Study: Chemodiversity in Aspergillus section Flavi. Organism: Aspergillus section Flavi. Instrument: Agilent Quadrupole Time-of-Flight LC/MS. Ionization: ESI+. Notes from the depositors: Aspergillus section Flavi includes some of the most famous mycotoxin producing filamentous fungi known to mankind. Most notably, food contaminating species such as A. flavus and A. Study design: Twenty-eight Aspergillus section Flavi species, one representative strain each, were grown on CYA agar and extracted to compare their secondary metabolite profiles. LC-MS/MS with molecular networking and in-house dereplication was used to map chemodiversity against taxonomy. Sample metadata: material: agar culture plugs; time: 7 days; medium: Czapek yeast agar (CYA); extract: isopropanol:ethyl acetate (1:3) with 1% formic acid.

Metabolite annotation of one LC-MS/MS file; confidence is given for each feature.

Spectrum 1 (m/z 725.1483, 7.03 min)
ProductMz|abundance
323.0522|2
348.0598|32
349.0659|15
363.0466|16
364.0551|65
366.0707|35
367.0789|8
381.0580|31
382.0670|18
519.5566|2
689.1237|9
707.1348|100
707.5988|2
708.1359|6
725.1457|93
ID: No confident match or formula.

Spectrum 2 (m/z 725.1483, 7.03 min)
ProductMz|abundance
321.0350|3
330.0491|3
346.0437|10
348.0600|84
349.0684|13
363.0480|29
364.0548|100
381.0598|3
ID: No confident match or formula.

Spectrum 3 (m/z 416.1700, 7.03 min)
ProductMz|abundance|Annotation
62.0599|26|C2H8NO+
285.0399|13|C15H9O6+
355.1173|100|C20H19O6+ loss of C2H7NO
416.1685|31|precursor
ID: Ion C22H26NO7+, likely [M+H]+ of C22H25NO7; structure open. Class: Anthracenes. Estimated probability 0.91.
Ranked candidates for C22H25NO7 [M+H]+: CCCCCC(NCCO)c1c(O)cc2c(c1O)C(=O)c1c(O)cc(O)cc1C2=O (in silico) 14% | none of these 86%

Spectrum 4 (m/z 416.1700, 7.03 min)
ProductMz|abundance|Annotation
59.0597|3|
62.0592|23|C2H8NO+
285.0393|100|C15H9O6+
355.1164|33|C20H19O6+ loss of C2H7NO
379.0062|3|
409.9481|3|
ID: Ion C22H26NO7+, likely [M+H]+ of C22H25NO7; structure open. Class: Anthracenes. Estimated probability 0.92.
Ranked candidates for C22H25NO7 [M+H]+: CCCCCC(NCCO)c1c(O)cc2c(c1O)C(=O)c1c(O)cc(O)cc1C2=O (in silico) 14% | none of these 86%

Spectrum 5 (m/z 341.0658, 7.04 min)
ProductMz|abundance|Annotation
43.0174|10|C2H3O+
271.0598|12|C15H11O5+ loss of C3H2O2
295.0600|10|C17H11O5+ loss of CH2O2
299.0550|100|C16H11O6+ loss of C2H2O
300.0594|3|
323.0555|37|C18H11O6+ loss of H2O
ID: Ion C18H13O7+, likely [M+H]+ of C18H12O7; structure open. Estimated probability 0.97.
Ranked candidates for C18H12O7 [M+H]+: Versicolorin B, O=C1c2cc(O)cc(O)c2C(=O)c2c1cc1c(c2O)C2CCOC2O1 26% | none of these 74%

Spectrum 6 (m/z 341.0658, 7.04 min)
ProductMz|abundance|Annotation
43.0173|29|C2H3O+
55.0175|5|C3H3O+
68.9974|11|C3HO2+
69.0327|3|
127.0539|3|
128.0594|2|
147.0811|3|
157.0649|4|C11H9O+
169.0655|4|
175.0751|2|
184.0523|2|
185.0593|7|C12H9O2+
197.0594|7|C13H9O2+
199.0735|2|
201.0538|6|C12H9O3+
203.0343|3|
203.0699|9|
225.0544|4|C14H9O3+
229.0489|13|C13H9O4+
243.0652|9|C14H11O4+ loss of C4H2O3
253.0503|28|
271.0601|100|C15H11O5+ loss of C3H2O2
271.1444|2|
295.0596|33|C17H11O5+ loss of CH2O2
296.0641|3|
299.0566|4|
ID: Ion C18H13O7+, likely [M+H]+ of C18H12O7; structure open. Estimated probability 0.94.
Ranked candidates for C18H12O7 [M+H]+: O=C1C=C(O)Cc2c1c(O)c1c(O)c3c(cc1c2O)OC1OC=CC31 47% | none of these 53%

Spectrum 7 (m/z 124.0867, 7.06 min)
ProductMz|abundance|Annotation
42.0337|72|C2H4N+ loss of C4H6N2
42.0676|3|
66.0338|44|C4H4N+ loss of C2H6N2
66.0651|2|
67.9348|2|
79.0540|13|
83.0606|83|C4H7N2+ loss of C2H3N
92.0250|23|
107.0576|8|
124.0866|100|precursor
ID: The ion is C6H10N3+. Estimated probability 1.00.

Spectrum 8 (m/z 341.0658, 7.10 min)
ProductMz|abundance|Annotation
271.0604|4|C15H11O5+ loss of C3H2O2
299.0548|100|C16H11O6+ loss of C2H2O
323.0549|96|C18H11O6+ loss of H2O
341.0659|21|precursor
ID: Ion C18H13O7+, likely [M+H]+ of C18H12O7; structure open. Estimated probability 0.98.
Ranked candidates for C18H12O7 [M+H]+: Versicolorin B, O=C1c2cc(O)cc(O)c2C(=O)c2c1cc1c(c2O)C2CCOC2O1 26% | none of these 74%

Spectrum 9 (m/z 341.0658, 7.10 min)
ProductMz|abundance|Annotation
149.0590|2|
243.0651|4|
271.0614|10|
281.0444|2|
295.0602|8|C17H11O5+ loss of CH2O2
298.0457|2|
299.0551|100|C16H11O6+ loss of C2H2O
300.0611|2|
323.0547|27|C18H11O6+ loss of H2O
ID: Ion C18H13O7+, likely [M+H]+ of C18H12O7; structure open. Estimated probability 0.96.
Ranked candidates for C18H12O7 [M+H]+: Versicolorin B, O=C1c2cc(O)cc(O)c2C(=O)c2c1cc1c(c2O)C2CCOC2O1 26% | none of these 74%

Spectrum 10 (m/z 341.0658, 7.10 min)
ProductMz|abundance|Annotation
43.0177|29|C2H3O+
68.9966|25|C3HO2+
69.0335|7|C4H5O+
129.0699|6|C10H9+
130.9229|4|
141.0345|5|
147.0778|3|
169.0646|4|C12H9O+
173.0570|4|
175.0746|7|
180.9728|4|
183.0440|6|C12H7O2+
185.0580|4|
197.0596|12|C13H9O2+
201.0529|9|
207.0441|5|
211.0400|5|
211.0734|4|
213.0554|5|
224.0462|3|
225.0546|18|C14H9O3+
229.0504|22|
252.0407|3|
253.0495|23|C15H9O4+ loss of C3H4O3
271.0601|100|C15H11O5+ loss of C3H2O2
294.0518|3|
295.0595|53|C17H11O5+ loss of CH2O2
298.0461|4|
ID: Ion C18H13O7+, likely [M+H]+ of C18H12O7; structure open. Estimated probability 0.92.
Ranked candidates for C18H12O7 [M+H]+: O=C1C=C(O)Cc2c1c(O)c1c(O)c3c(cc1c2O)OC1OC=CC31 47% | none of these 53%

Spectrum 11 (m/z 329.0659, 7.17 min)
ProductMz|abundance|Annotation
214.0619|1|
215.0700|2|C13H11O3+
227.0693|1|
233.0807|1|
242.0584|1|
243.0657|13|C14H11O4+ loss of C3H2O3
255.0650|1|
270.0516|1|
282.0528|1|
283.0601|9|C16H11O5+ loss of CH2O2
285.0758|1|
296.0316|1|
300.0632|2|
301.0701|4|C16H13O6+ loss of CO
311.0554|25|C17H11O6+ loss of H2O
329.0660|100|precursor
ID: Ion C17H13O7+, likely [M+H]+ of C17H12O7; structure open. Class: Coumarins and derivatives. Estimated probability 0.94.
Ranked candidates for C17H12O7 [M+H]+: aflatoxin G1, COc1cc2c(c3oc(=O)c4c(c13)CCOC4=O)C1C=COC1O2 22% | Aflatoxin M1, COc1cc2c(c3oc(=O)c4c(c13)CCC4=O)C1(O)C=COC1O2 21% | Aflatoxin Q1, COc1cc2c(c3oc(=O)c4c(c13)C(O)CC4=O)C1C=COC1O2 16% | Aflatoxin B1 exo-8,9-epoxide, COc1cc2c(c3oc(=O)c4c(c13)CCC4=O)C1C(O2)OC2OC21 5% | none of these 36%

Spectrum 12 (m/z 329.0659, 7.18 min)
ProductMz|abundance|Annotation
55.0176|8|C3H3O+
128.0618|12|C10H8+•
141.0694|13|C11H9+
153.0700|10|C12H9+
169.0648|14|C12H9O+
171.0437|8|C11H7O2+
184.0522|15|C12H8O2+•
185.0593|13|C12H9O2+
197.0596|12|C13H9O2+
199.0392|30|C12H7O3+
199.0744|10|C13H11O2+
200.0469|100|C12H8O3+•
212.0466|18|C13H8O3+•
213.0546|20|C13H9O3+
214.0626|80|C13H10O3+•
215.0704|98|C13H11O3+
225.0542|12|C14H9O3+
227.0698|17|C14H11O3+
228.0413|13|C13H8O4+•
240.0414|21|C14H8O4+•
241.0491|15|C14H9O4+ loss of C3H4O3
242.0570|10|
243.0654|67|C14H11O4+ loss of C3H2O3
255.0648|17|C15H11O4+ loss of C2H2O3
267.0282|18|
268.0366|21|C15H8O5+•
283.0600|18|C16H11O5+ loss of CH2O2
295.0230|9|
ID: Ion C17H13O7+, likely [M+H]+ of C17H12O7; structure open. Estimated probability 0.98.
Ranked candidates for C17H12O7 [M+H]+: aflatoxin G1, COc1cc2c(c3oc(=O)c4c(c13)CCOC4=O)C1C=COC1O2 24% | Aflatoxin M1, COc1cc2c(c3oc(=O)c4c(c13)CCC4=O)C1(O)C=COC1O2 6% | none of these 70%

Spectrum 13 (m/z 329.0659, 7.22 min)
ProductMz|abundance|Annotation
55.0178|8|C3H3O+
115.0544|11|C9H7+
128.0619|13|C10H8+•
141.0693|15|C11H9+
168.0566|9|
169.0648|17|C12H9O+
184.0514|14|C12H8O2+•
185.0594|14|C12H9O2+
197.0594|17|C13H9O2+
199.0394|28|C12H7O3+
199.0739|11|
200.0470|93|C12H8O3+•
212.0473|19|C13H8O3+•
213.0543|19|C13H9O3+
214.0625|89|C13H10O3+•
215.0704|100|C13H11O3+
225.0549|10|C14H9O3+
227.0701|22|C14H11O3+
228.0413|22|C13H8O4+•
239.0341|9|
240.0414|11|C14H8O4+•
241.0493|18|C14H9O4+ loss of C3H4O3
243.0656|69|C14H11O4+ loss of C3H2O3
255.0650|14|C15H11O4+ loss of C2H2O3
267.0284|15|
268.0354|16|C15H8O5+•
283.0598|17|C16H11O5+ loss of CH2O2
295.0250|10|
ID: Ion C17H13O7+, likely [M+H]+ of C17H12O7; structure open. Estimated probability 0.98.
Ranked candidates for C17H12O7 [M+H]+: aflatoxin G1, COc1cc2c(c3oc(=O)c4c(c13)CCOC4=O)C1C=COC1O2 24% | Aflatoxin M1, COc1cc2c(c3oc(=O)c4c(c13)CCC4=O)C1(O)C=COC1O2 6% | none of these 70%

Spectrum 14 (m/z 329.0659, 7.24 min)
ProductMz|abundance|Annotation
214.0629|1|
215.0716|1|
233.0816|1|
242.0582|1|
243.0655|12|C14H11O4+ loss of C3H2O3
255.0649|1|
268.0359|1|
270.0534|1|
283.0605|7|C16H11O5+ loss of CH2O2
285.0752|1|
296.0309|1|
300.0632|2|
301.0715|5|
311.0553|22|C17H11O6+ loss of H2O
314.0431|1|
329.0661|100|precursor
ID: Ion C17H13O7+, likely [M+H]+ of C17H12O7; structure open. Estimated probability 0.94.
Ranked candidates for C17H12O7 [M+H]+: aflatoxin G1, COc1cc2c(c3oc(=O)c4c(c13)CCOC4=O)C1C=COC1O2 22% | Aflatoxin M1, COc1cc2c(c3oc(=O)c4c(c13)CCC4=O)C1(O)C=COC1O2 21% | Aflatoxin Q1, COc1cc2c(c3oc(=O)c4c(c13)C(O)CC4=O)C1C=COC1O2 16% | Aflatoxin B1 exo-8,9-epoxide, COc1cc2c(c3oc(=O)c4c(c13)CCC4=O)C1C(O2)OC2OC21 5% | none of these 36%

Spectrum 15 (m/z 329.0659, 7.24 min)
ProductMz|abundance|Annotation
55.0180|9|C3H3O+
127.0545|7|C10H7+
128.0614|14|C10H8+•
141.0696|11|C11H9+
169.0661|9|
184.0511|12|C12H8O2+•
185.0593|13|C12H9O2+
196.0521|7|
197.0599|14|C13H9O2+
199.0392|29|C12H7O3+
199.0745|9|C13H11O2+
200.0469|100|C12H8O3+•
212.0471|13|C13H8O3+•
213.0548|17|C13H9O3+
214.0630|78|C13H10O3+•
215.0705|89|C13H11O3+
225.0545|10|C14H9O3+
227.0707|19|C14H11O3+
228.0423|10|C13H8O4+•
240.0417|13|C14H8O4+•
241.0497|15|C14H9O4+ loss of C3H4O3
243.0654|70|C14H11O4+ loss of C3H2O3
253.0494|9|C15H9O4+ loss of C2H4O3
255.0664|20|
267.0293|13|
268.0369|20|C15H8O5+•
283.0607|17|C16H11O5+ loss of CH2O2
295.0247|13|
ID: Ion C17H13O7+, likely [M+H]+ of C17H12O7; structure open. Estimated probability 0.98.
Ranked candidates for C17H12O7 [M+H]+: aflatoxin G1, COc1cc2c(c3oc(=O)c4c(c13)CCOC4=O)C1C=COC1O2 24% | Aflatoxin M1, COc1cc2c(c3oc(=O)c4c(c13)CCC4=O)C1(O)C=COC1O2 6% | none of these 70%

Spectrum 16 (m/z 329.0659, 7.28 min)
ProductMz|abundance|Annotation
185.0600|1|
205.0842|1|
214.0617|1|
215.0692|2|C13H11O3+
227.0354|1|
242.0583|1|
243.0648|15|C14H11O4+ loss of C3H2O3
257.0779|1|
261.0753|1|
267.0664|1|
268.0352|1|
270.0527|3|
283.0600|11|C16H11O5+ loss of CH2O2
285.0750|2|C16H13O5+ loss of CO2
287.0843|1|
296.0296|1|
300.0628|2|
301.0696|6|C16H13O6+ loss of CO
311.0547|29|C17H11O6+ loss of H2O
312.0570|1|
329.0653|100|precursor
ID: Ion C17H13O7+, likely [M+H]+ of C17H12O7; structure open. Estimated probability 0.93.
Ranked candidates for C17H12O7 [M+H]+: aflatoxin G1, COc1cc2c(c3oc(=O)c4c(c13)CCOC4=O)C1C=COC1O2 22% | Aflatoxin M1, COc1cc2c(c3oc(=O)c4c(c13)CCC4=O)C1(O)C=COC1O2 21% | Aflatoxin Q1, COc1cc2c(c3oc(=O)c4c(c13)C(O)CC4=O)C1C=COC1O2 16% | Aflatoxin B1 exo-8,9-epoxide, COc1cc2c(c3oc(=O)c4c(c13)CCC4=O)C1C(O2)OC2OC21 5% | none of these 36%

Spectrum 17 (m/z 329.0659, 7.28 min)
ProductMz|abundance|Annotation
128.0612|8|
141.0698|10|C11H9+
153.0688|8|C12H9+
168.0564|6|
169.0640|9|C12H9O+
171.0430|9|C11H7O2+
184.0513|12|C12H8O2+•
185.0602|12|C12H9O2+
197.0580|8|
199.0389|16|C12H7O3+
200.0462|92|C12H8O3+•
212.0458|15|C13H8O3+•
213.0544|15|C13H9O3+
214.0618|66|C13H10O3+•
215.0704|100|C13H11O3+
225.0548|12|C14H9O3+
227.0677|10|
228.0415|25|C13H8O4+•
239.0327|9|
240.0410|10|C14H8O4+•
241.0490|15|C14H9O4+ loss of C3H4O3
242.0556|8|
243.0645|62|C14H11O4+ loss of C3H2O3
255.0648|19|C15H11O4+ loss of C2H2O3
267.0291|12|
268.0374|13|
283.0597|18|C16H11O5+ loss of CH2O2
311.0529|9|
ID: Ion C17H13O7+, likely [M+H]+ of C17H12O7; structure open. Class: Coumarins and derivatives. Estimated probability 0.98.
Ranked candidates for C17H12O7 [M+H]+: aflatoxin G1, COc1cc2c(c3oc(=O)c4c(c13)CCOC4=O)C1C=COC1O2 24% | Aflatoxin M1, COc1cc2c(c3oc(=O)c4c(c13)CCC4=O)C1(O)C=COC1O2 6% | none of these 70%

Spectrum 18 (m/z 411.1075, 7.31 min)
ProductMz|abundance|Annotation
68.9974|13|C3HO2+
195.0818|12|
250.0636|12|
252.0764|18|
265.0856|11|C17H13O3+
266.0600|13|
267.0650|12|C16H11O4+
268.0721|26|C16H12O4+•
269.0808|13|C16H13O4+
273.0389|11|C14H9O6+
277.0494|16|C17H9O4+
279.0661|12|
281.0813|30|C17H13O4+
283.0966|19|C17H15O4+
309.0743|33|C18H13O5+
310.0826|28|C18H14O5+•
311.0904|25|C18H15O5+
312.0975|17|C18H16O5+•
323.0913|16|C19H15O5+ loss of C3H4O3
327.0853|66|C18H15O6+ loss of C4H4O2
337.0706|55|C19H13O6+ loss of C3H6O2
339.0490|22|C18H11O7+ loss of C4H8O
353.0648|17|C19H13O7+ loss of C3H6O
354.0704|13|
369.0965|100|C20H17O7+ loss of C2H2O
379.0794|20|C21H15O7+ loss of CH4O
381.0601|38|C20H13O8+ loss of C2H6
411.1057|31|precursor
ID: Ion C22H19O8+, likely [M+H]+ of C22H18O8; structure open. Class: Coumarins and derivatives. Estimated probability 0.95.

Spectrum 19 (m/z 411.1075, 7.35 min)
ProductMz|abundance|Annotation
137.0601|8|C8H9O2+
240.0771|16|C15H12O3+•
257.0795|9|C15H13O4+
259.0968|8|C15H15O4+
267.0649|13|C16H11O4+
268.0728|18|C16H12O4+•
269.1178|11|
273.1136|9|
281.0806|22|C17H13O4+
283.0964|16|C17H15O4+
295.0592|9|C17H11O5+
296.0669|8|
297.0730|8|
310.0812|12|
311.0915|11|C18H15O5+
312.0996|12|C18H16O5+•
313.1067|18|C18H17O5+ loss of C4H2O3
326.0809|12|
327.0863|47|C18H15O6+ loss of C4H4O2
337.0703|51|C19H13O6+ loss of C3H6O2
339.0495|13|C18H11O7+ loss of C4H8O
339.0854|9|C19H15O6+ loss of C3H4O2
343.1165|12|
351.0876|8|
369.0969|100|C20H17O7+ loss of C2H2O
379.0796|16|C21H15O7+ loss of CH4O
381.0602|26|C20H13O8+ loss of C2H6
411.1083|22|precursor
ID: Ion C22H19O8+, likely [M+H]+ of C22H18O8; structure open. Estimated probability 0.97.

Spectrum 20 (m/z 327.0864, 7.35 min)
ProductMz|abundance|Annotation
244.9175|4|
285.0499|2|
285.0755|100|C16H13O5+ loss of C2H2O
309.0751|92|C18H13O5+ loss of H2O
310.0761|3|
327.0864|11|precursor
ID: Ion C18H15O6+, likely [M+H]+ of C18H14O6; structure open. Estimated probability 0.94.
Ranked candidates for C18H14O6 [M+H]+: COc1cc(O)c2c(c1)C(=O)c1cc(C)c(C(C)=O)c(O)c1C2=O 24% | none of these 76%
